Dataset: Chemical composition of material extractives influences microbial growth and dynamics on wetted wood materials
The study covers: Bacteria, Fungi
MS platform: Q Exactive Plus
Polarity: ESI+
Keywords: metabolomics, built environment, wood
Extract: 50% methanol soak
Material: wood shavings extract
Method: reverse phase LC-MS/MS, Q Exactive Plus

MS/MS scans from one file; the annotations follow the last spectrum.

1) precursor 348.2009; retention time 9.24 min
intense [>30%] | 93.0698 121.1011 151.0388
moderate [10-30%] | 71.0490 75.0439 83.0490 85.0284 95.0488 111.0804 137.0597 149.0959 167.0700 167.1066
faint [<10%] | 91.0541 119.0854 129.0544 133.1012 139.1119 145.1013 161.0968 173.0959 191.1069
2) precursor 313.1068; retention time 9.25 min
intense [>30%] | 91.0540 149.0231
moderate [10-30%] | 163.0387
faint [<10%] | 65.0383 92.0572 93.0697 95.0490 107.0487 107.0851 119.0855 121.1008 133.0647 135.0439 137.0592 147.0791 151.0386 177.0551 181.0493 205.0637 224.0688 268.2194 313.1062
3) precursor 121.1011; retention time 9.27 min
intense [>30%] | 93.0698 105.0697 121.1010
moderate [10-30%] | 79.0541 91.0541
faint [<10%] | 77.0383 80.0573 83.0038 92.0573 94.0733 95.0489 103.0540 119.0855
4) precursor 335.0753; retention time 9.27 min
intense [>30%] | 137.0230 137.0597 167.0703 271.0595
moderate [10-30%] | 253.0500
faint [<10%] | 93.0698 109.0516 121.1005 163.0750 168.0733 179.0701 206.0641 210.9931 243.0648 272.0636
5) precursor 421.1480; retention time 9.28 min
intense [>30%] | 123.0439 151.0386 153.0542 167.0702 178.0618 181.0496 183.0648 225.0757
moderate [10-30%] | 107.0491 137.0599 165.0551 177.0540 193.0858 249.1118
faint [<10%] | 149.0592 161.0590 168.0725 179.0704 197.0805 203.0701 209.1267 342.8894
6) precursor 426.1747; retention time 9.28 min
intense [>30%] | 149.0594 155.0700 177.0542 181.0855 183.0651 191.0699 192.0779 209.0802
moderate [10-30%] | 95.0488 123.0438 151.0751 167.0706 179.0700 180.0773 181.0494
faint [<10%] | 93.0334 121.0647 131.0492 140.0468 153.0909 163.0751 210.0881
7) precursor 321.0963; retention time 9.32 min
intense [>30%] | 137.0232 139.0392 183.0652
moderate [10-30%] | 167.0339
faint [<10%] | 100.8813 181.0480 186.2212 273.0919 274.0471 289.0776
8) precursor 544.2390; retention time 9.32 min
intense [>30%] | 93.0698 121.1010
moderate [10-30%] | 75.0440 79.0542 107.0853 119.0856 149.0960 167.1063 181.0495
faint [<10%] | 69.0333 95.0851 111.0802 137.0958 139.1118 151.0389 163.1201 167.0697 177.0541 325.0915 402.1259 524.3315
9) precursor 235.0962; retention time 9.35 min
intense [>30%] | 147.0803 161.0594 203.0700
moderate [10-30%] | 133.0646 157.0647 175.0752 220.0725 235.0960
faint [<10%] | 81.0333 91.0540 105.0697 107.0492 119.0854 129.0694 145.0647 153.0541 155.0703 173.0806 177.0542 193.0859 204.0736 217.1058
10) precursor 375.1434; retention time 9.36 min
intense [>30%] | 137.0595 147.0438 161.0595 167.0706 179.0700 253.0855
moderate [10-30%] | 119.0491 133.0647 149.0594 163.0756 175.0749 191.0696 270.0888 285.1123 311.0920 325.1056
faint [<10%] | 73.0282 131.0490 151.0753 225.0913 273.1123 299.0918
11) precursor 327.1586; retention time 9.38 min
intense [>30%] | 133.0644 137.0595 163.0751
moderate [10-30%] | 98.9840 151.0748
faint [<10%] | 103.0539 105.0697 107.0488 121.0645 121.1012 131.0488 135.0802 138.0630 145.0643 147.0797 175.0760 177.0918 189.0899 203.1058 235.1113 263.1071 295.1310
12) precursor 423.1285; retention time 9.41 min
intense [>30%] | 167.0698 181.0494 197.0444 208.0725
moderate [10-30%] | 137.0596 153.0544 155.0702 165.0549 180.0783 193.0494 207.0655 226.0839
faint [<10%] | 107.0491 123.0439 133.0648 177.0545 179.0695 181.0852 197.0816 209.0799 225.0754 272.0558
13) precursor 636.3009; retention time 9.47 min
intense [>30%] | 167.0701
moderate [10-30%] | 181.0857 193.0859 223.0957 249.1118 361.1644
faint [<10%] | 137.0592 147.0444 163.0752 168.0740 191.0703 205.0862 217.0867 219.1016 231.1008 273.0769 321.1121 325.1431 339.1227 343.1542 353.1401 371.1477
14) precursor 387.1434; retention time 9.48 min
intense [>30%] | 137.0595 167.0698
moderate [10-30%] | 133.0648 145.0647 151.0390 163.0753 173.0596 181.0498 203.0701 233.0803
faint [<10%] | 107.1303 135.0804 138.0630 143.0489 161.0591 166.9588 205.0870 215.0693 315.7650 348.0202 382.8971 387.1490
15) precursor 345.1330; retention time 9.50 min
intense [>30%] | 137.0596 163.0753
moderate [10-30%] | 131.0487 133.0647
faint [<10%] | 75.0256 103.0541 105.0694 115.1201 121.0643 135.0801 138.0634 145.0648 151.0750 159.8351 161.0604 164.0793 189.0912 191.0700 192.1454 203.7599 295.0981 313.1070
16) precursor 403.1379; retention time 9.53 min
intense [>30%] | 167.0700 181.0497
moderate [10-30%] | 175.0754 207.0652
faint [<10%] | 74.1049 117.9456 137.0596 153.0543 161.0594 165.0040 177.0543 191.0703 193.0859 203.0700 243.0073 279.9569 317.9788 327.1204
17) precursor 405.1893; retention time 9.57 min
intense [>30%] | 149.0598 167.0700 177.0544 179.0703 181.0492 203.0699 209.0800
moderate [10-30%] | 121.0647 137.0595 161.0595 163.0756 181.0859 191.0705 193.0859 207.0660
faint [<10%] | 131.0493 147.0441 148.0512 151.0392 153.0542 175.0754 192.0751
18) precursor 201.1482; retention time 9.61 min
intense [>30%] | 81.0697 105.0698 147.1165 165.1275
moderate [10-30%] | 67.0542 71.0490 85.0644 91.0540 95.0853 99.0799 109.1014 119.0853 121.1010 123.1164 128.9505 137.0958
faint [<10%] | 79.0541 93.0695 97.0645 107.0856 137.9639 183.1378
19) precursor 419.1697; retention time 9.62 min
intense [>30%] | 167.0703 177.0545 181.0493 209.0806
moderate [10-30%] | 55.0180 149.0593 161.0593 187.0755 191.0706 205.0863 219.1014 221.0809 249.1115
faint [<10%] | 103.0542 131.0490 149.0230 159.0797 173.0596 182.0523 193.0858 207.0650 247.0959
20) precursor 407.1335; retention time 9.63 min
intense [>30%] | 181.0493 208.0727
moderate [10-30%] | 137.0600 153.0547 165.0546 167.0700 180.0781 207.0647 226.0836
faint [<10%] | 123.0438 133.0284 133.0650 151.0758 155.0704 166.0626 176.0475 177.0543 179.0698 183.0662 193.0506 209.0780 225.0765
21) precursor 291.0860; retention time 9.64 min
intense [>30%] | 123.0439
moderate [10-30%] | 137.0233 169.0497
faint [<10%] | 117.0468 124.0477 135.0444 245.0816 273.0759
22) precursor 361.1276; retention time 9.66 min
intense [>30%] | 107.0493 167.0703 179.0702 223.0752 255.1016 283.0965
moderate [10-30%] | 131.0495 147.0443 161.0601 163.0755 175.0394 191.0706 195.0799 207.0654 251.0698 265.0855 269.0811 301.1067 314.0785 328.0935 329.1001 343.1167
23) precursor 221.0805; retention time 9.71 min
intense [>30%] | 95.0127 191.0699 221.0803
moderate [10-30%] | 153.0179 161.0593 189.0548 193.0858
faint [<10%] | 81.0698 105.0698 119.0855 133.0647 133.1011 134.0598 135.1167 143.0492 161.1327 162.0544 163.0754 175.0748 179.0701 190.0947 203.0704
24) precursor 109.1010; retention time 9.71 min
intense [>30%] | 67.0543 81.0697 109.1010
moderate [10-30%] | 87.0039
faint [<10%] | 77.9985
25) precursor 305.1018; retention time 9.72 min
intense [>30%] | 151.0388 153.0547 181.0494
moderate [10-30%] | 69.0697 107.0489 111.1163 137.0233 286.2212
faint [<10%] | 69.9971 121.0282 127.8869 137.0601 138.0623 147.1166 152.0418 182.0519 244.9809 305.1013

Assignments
1 (348.2009): C16H30NO7+; most likely C16H26O7 as [M+NH4]+. No structure assigned.
Peak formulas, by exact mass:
71.0490 C4H7O+
75.0439 C3H7O2+
83.0490 C5H7O+
85.0284 C4H5O2+
91.0541 C7H7+
93.0698 C7H9+
95.0488 C6H7O+
111.0804 C7H11O+
119.0854 C9H11+
121.1011 C9H13+
129.0544 C6H9O3+
133.1012 C10H13+
137.0597 C8H9O2+
139.1119 C9H15O+
145.1013 C11H13+
149.0959 C10H13O+
151.0388 C8H7O3+
161.0968 C11H13O+
167.0700 C9H11O3+
167.1066 C10H15O2+
173.0959 C12H13O+
191.1069 C12H15O2+
2 (313.1068): Ion formula probably C18H17O5+.
Peak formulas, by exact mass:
91.0540 C7H7+
93.0697 C7H9+
149.0231 C8H5O3+
151.0386 C8H7O3+
163.0387 C9H7O3+
177.0551 C10H9O3+
313.1062 precursor
3 (121.1011): Ion formula C9H13+; adduct and structure open.
Peak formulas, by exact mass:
77.0383 C6H5+ (C3H8 lost)
79.0541 C6H7+ (C3H6 lost)
91.0541 C7H7+ (C2H6 lost)
93.0698 C7H9+ (C2H4 lost)
105.0697 C8H9+ (CH4 lost)
121.1010 precursor
4 (335.0753): Ion formula probably C16H15O8+.
Peak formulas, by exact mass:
137.0230 C7H5O3+
137.0597 C8H9O2+
167.0703 C9H11O3+
179.0701 C10H11O3+
243.0648 C14H11O4+ (C2H4O4 lost)
253.0500 C15H9O4+ (CH6O4 lost)
271.0595 C15H11O5+ (CH2O2 + H2O lost)
5 (421.1480): C21H25O9+; most likely C21H24O9 as [M+H]+. No structure assigned.
Peak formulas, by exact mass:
107.0491 C7H7O+
123.0439 C7H7O2+
137.0599 C8H9O2+
149.0592 C9H9O2+
151.0386 C8H7O3+
153.0542 C8H9O3+
161.0590 C10H9O2+
165.0551 C9H9O3+
167.0702 C9H11O3+
177.0540 C10H9O3+
178.0618 C10H10O3+•
179.0704 C10H11O3+
181.0496 C9H9O4+
183.0648 C9H11O4+
193.0858 C11H13O3+
197.0805 C10H13O4+
203.0701 C12H11O3+
225.0757 C11H13O5+
249.1118 C14H17O4+
6 (426.1747): C20H28NO9+; most likely C20H24O9 as [M+NH4]+. No structure assigned.
Possible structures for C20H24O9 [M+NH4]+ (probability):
0.17 COc1cc(C(O)C(CO)Oc2c(OC)cc(C=O)cc2OC)cc(OC)c1O (in silico)
0.83 none of these
Peak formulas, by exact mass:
93.0334 C6H5O+
95.0488 C6H7O+
121.0647 C8H9O+
123.0438 C7H7O2+
131.0492 C9H7O+
149.0594 C9H9O2+
151.0751 C9H11O2+
153.0909 C9H13O2+
155.0700 C8H11O3+
163.0751 C10H11O2+
167.0706 C9H11O3+
177.0542 C10H9O3+
179.0700 C10H11O3+
180.0773 C10H12O3+•
181.0494 C9H9O4+
181.0855 C10H13O3+
183.0651 C9H11O4+
191.0699 C11H11O3+
192.0779 C11H12O3+•
209.0802 C11H13O4+
7 (321.0963): Ion formula probably C16H17O7+.
Peak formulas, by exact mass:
137.0232 C7H5O3+
139.0392 C7H7O3+
167.0339 C8H7O4+
183.0652 C9H11O4+
8 (544.2390): C25H38NO12+; most likely C25H34O12 as [M+NH4]+. No structure assigned.
Peak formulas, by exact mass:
69.0333 C4H5O+
75.0440 C3H7O2+
79.0542 C6H7+
93.0698 C7H9+
107.0853 C8H11+
111.0802 C7H11O+
119.0856 C9H11+
121.1010 C9H13+
139.1118 C9H15O+
149.0960 C10H13O+
167.0697 C9H11O3+
167.1063 C10H15O2+
177.0541 C10H9O3+
181.0495 C9H9O4+
9 (235.0962): Ion formula C13H15O4+; adduct and structure open.
Peak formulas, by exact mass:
107.0492 C7H7O+
119.0854 C9H11+
129.0694 C10H9+
133.0646 C9H9O+
147.0803 C10H11O+ (C3H4O3 lost)
157.0647 C11H9O+ (C2H6O3 lost)
161.0594 C10H9O2+ (C3H6O2 lost)
175.0752 C11H11O2+ (C2H4O2 lost)
193.0859 C11H13O3+ (C2H2O lost)
203.0700 C12H11O3+ (CH4O lost)
220.0725 C12H12O4+•
235.0960 precursor
10 (375.1434): Ion formula C20H23O7+; adduct and structure open.
Possible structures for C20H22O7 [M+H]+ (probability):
0.18 COc1cc(C2Oc3c(OC)cc(C(=O)CCO)cc3C2CO)ccc1O
0.03 COc1cc(C2Oc3cc(C=CCO)cc(OC)c3OC2CO)ccc1O
0.79 none of these
Peak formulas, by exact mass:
73.0282 C3H5O2+
119.0491 C8H7O+
131.0490 C9H7O+
133.0647 C9H9O+
137.0595 C8H9O2+
147.0438 C9H7O2+
149.0594 C9H9O2+
151.0753 C9H11O2+
161.0595 C10H9O2+
163.0756 C10H11O2+
167.0706 C9H11O3+
175.0749 C11H11O2+
179.0700 C10H11O3+
191.0696 C11H11O3+
225.0913 C15H13O2+
253.0855 C16H13O3+
270.0888 C16H14O4+•
273.1123 C16H17O4+
285.1123 C17H17O4+ (C3H6O3 lost)
299.0918 C17H15O5+ (C3H8O2 lost)
311.0920 C18H15O5+ (C2H8O2 lost)
325.1056 C19H17O5+ (CH6O2 lost)
11 (327.1586): Ion formula C20H23O4+; adduct and structure open.
Possible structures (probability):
0.30 Secoisolariciresinol, COc1cc(CC(CO)C(CO)Cc2ccc(O)c(OC)c2)ccc1O as [M+H-2H2O]+
0.03 COc1ccc2c(c1)CC(C1COc3ccc(OC)cc3C1)CO2 as [M+H]+
0.67 none of these
Peak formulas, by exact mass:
103.0539 C8H7+
121.0645 C8H9O+
131.0488 C9H7O+
133.0644 C9H9O+
135.0802 C9H11O+
137.0595 C8H9O2+
145.0643 C10H9O+
151.0748 C9H11O2+
163.0751 C10H11O2+
263.1071 C18H15O2+ (C2H8O2 lost)
12 (423.1285): C20H23O10+; most likely C20H22O10 as [M+H]+. No structure assigned.
Possible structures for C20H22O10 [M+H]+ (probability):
0.47 COc1cc(C(=O)C(CO)Oc2c(OC)cc(C(=O)O)cc2OC)cc(OC)c1O
0.53 none of these
Peak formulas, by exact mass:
107.0491 C7H7O+
123.0439 C7H7O2+
133.0648 C9H9O+
137.0596 C8H9O2+
153.0544 C8H9O3+
155.0702 C8H11O3+
165.0549 C9H9O3+
167.0698 C9H11O3+
177.0545 C10H9O3+
179.0695 C10H11O3+
180.0783 C10H12O3+•
181.0494 C9H9O4+
181.0852 C10H13O3+
193.0494 C10H9O4+
197.0444 C9H9O5+
207.0655 C11H11O4+
208.0725 C11H12O4+•
209.0799 C11H13O4+
225.0754 C11H13O5+
226.0839 C11H14O5+•
13 (636.3009): C32H46NO12+; most likely C32H42O12 as [M+NH4]+. No structure assigned.
Possible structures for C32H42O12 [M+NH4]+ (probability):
0.10 COc1cc(C(O)C(CO)Oc2c(OC)cc(CC(CO)C(CO)Cc3cc(OC)c(O)c(OC)c3)cc2OC)ccc1O (in silico)
0.90 none of these
Peak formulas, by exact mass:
147.0444 C9H7O2+
167.0701 C9H11O3+
181.0857 C10H13O3+
193.0859 C11H13O3+
223.0957 C12H15O4+
249.1118 C14H17O4+
339.1227 C20H19O5+
343.1542 C20H23O5+
361.1644 C20H25O6+
14 (387.1434): Ion formula C21H23O7+; adduct and structure open.
Peak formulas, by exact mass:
133.0648 C9H9O+
137.0595 C8H9O2+
143.0489 C10H7O+
145.0647 C10H9O+
151.0390 C8H7O3+
163.0753 C10H11O2+
167.0698 C9H11O3+
173.0596 C11H9O2+
181.0498 C9H9O4+
203.0701 C12H11O3+
215.0693 C13H11O3+
233.0803 C13H13O4+
15 (345.1330): C19H21O6+; most likely C19H20O6 as [M+H]+. No structure assigned.
Peak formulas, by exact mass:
131.0487 C9H7O+
133.0647 C9H9O+
135.0801 C9H11O+
137.0596 C8H9O2+
163.0753 C10H11O2+
313.1070 C18H17O5+ (CH4O lost)
16 (403.1379): Ion formula C21H23O8+; adduct and structure open.
Peak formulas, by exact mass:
137.0596 C8H9O2+
153.0543 C8H9O3+
161.0594 C10H9O2+
167.0700 C9H11O3+
175.0754 C11H11O2+
177.0543 C10H9O3+
181.0497 C9H9O4+
191.0703 C11H11O3+
193.0859 C11H13O3+
203.0700 C12H11O3+
207.0652 C11H11O4+
17 (405.1893): Ion formula C22H29O7+; adduct and structure open.
Peak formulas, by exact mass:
121.0647 C8H9O+
131.0493 C9H7O+
137.0595 C8H9O2+
147.0441 C9H7O2+
149.0598 C9H9O2+
151.0392 C8H7O3+
153.0542 C8H9O3+
161.0595 C10H9O2+
163.0756 C10H11O2+
167.0700 C9H11O3+
175.0754 C11H11O2+
177.0544 C10H9O3+
179.0703 C10H11O3+
181.0492 C9H9O4+
181.0859 C10H13O3+
191.0705 C11H11O3+
193.0859 C11H13O3+
203.0699 C12H11O3+
209.0800 C11H13O4+
18 (201.1482): Ion formula C11H21O3+; adduct and structure open.
Peak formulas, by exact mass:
67.0542 C5H7+
71.0490 C4H7O+
79.0541 C6H7+
81.0697 C6H9+
85.0644 C5H9O+
91.0540 C7H7+
93.0695 C7H9+
95.0853 C7H11+
99.0799 C6H11O+
105.0698 C8H9+ (C3H12O3 lost)
107.0856 C8H11+ (C3H10O3 lost)
109.1014 C8H13+ (C3H8O3 lost)
119.0853 C9H11+ (C2H10O3 lost)
121.1010 C9H13+ (C2H8O3 lost)
123.1164 C9H15+ (C2H6O3 lost)
137.0958 C9H13O+ (C2H8O2 lost)
147.1165 C11H15+ (3 H2O lost)
165.1275 C11H17O+ (2 H2O lost)
183.1378 C11H19O2+ (H2O lost)
19 (419.1697): Ion formula C22H27O8+; adduct and structure open.
Possible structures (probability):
0.13 syringaresinol, COc1cc(C2OCC3C(c4cc(OC)c(O)c(OC)c4)OCC23)cc(OC)c1O as [M+H]+
0.04 COc1cc(C(O)C(CO)Oc2c(OC)cc(C=CCO)cc2OC)cc(OC)c1O as [M+H-H2O]+
0.04 COc1cc(C2OC(c3cc(OC)c(O)c(OC)c3)C(CO)C2CO)cc(OC)c1O as [M+H-H2O]+
0.79 none of these
Peak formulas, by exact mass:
55.0180 C3H3O+
103.0542 C8H7+
131.0490 C9H7O+
149.0230 C8H5O3+
149.0593 C9H9O2+
159.0797 C11H11O+
161.0593 C10H9O2+
167.0703 C9H11O3+
173.0596 C11H9O2+
177.0545 C10H9O3+
181.0493 C9H9O4+
187.0755 C12H11O2+
191.0706 C11H11O3+
193.0858 C11H13O3+
205.0863 C12H13O3+
207.0650 C11H11O4+
209.0806 C11H13O4+
219.1014 C13H15O3+
221.0809 C12H13O4+
247.0959 C14H15O4+
249.1115 C14H17O4+
20 (407.1335): C20H23O9+; most likely C20H22O9 as [M+H]+. No structure assigned.
Possible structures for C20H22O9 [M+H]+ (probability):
0.13 COc1cc(C(=O)C(CO)Oc2c(OC)cc(C=O)cc2OC)cc(OC)c1O (in silico)
0.87 none of these
Peak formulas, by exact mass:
123.0438 C7H7O2+
133.0650 C9H9O+
137.0600 C8H9O2+
153.0547 C8H9O3+
155.0704 C8H11O3+
165.0546 C9H9O3+
167.0700 C9H11O3+
177.0543 C10H9O3+
179.0698 C10H11O3+
180.0781 C10H12O3+•
181.0493 C9H9O4+
207.0647 C11H11O4+
208.0727 C11H12O4+•
226.0836 C11H14O5+•
21 (291.0860): C15H15O6+; most likely C15H14O6 as [M+H]+. No structure assigned.
Possible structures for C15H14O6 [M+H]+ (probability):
0.20 3,4,2',4',alpha-Pentahydroxydihydrochalcone, O=C(c1ccc(O)cc1O)C(O)Cc1ccc(O)c(O)c1
0.80 none of these
Peak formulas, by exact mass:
123.0439 C7H7O2+
137.0233 C7H5O3+
169.0497 C8H9O4+
273.0759 C15H13O5+ (H2O lost)
22 (361.1276): C19H21O7+; most likely C19H20O7 as [M+H]+. No structure assigned.
Peak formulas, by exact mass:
107.0493 C7H7O+
131.0495 C9H7O+
147.0443 C9H7O2+
161.0601 C10H9O2+
163.0755 C10H11O2+
167.0703 C9H11O3+
175.0394 C10H7O3+
179.0702 C10H11O3+
191.0706 C11H11O3+
195.0799 C14H11O+
207.0654 C11H11O4+
223.0752 C15H11O2+
251.0698 C16H11O3+
255.1016 C16H15O3+
265.0855 C17H13O3+ (C2H8O4 lost)
269.0811 C16H13O4+ (C3H8O3 lost)
283.0965 C17H15O4+ (C2H6O3 lost)
301.1067 C17H17O5+ (C2H4O2 lost)
314.0785 C17H14O6+•
328.0935 C18H16O6+•
343.1167 C19H19O6+ (H2O lost)
23 (221.0805): Ion formula C12H13O4+; adduct and structure open.
Peak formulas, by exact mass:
81.0698 C6H9+
95.0127 C5H3O2+
105.0698 C8H9+
119.0855 C9H11+
133.0647 C9H9O+ (C3H4O3 lost)
133.1011 C10H13+ (C2O4 lost)
143.0492 C10H7O+ (C2H6O3 lost)
153.0179 C7H5O4+ (C5H8 lost)
161.0593 C10H9O2+ (C2H4O2 lost)
163.0754 C10H11O2+ (C2H2O2 lost)
175.0748 C11H11O2+ (CH2O2 lost)
179.0701 C10H11O3+ (C2H2O lost)
189.0548 C11H9O3+ (CH4O lost)
191.0699 C11H11O3+ (CH2O lost)
193.0858 C11H13O3+ (CO lost)
203.0704 C12H11O3+ (H2O lost)
221.0803 precursor
24 (109.1010): Ion formula C8H13+; adduct and structure open. Possibly formed in the source.
Peak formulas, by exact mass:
67.0543 C5H7+ (C3H6 lost)
81.0697 C6H9+ (C2H4 lost)
109.1010 precursor
25 (305.1018): C16H17O6+; most likely C16H16O6 as [M+H]+. No structure assigned.
Peak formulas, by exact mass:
69.0697 C5H9+
107.0489 C7H7O+
121.0282 C7H5O2+
137.0233 C7H5O3+
151.0388 C8H7O3+
153.0547 C8H9O3+
181.0494 C9H9O4+
305.1013 precursor
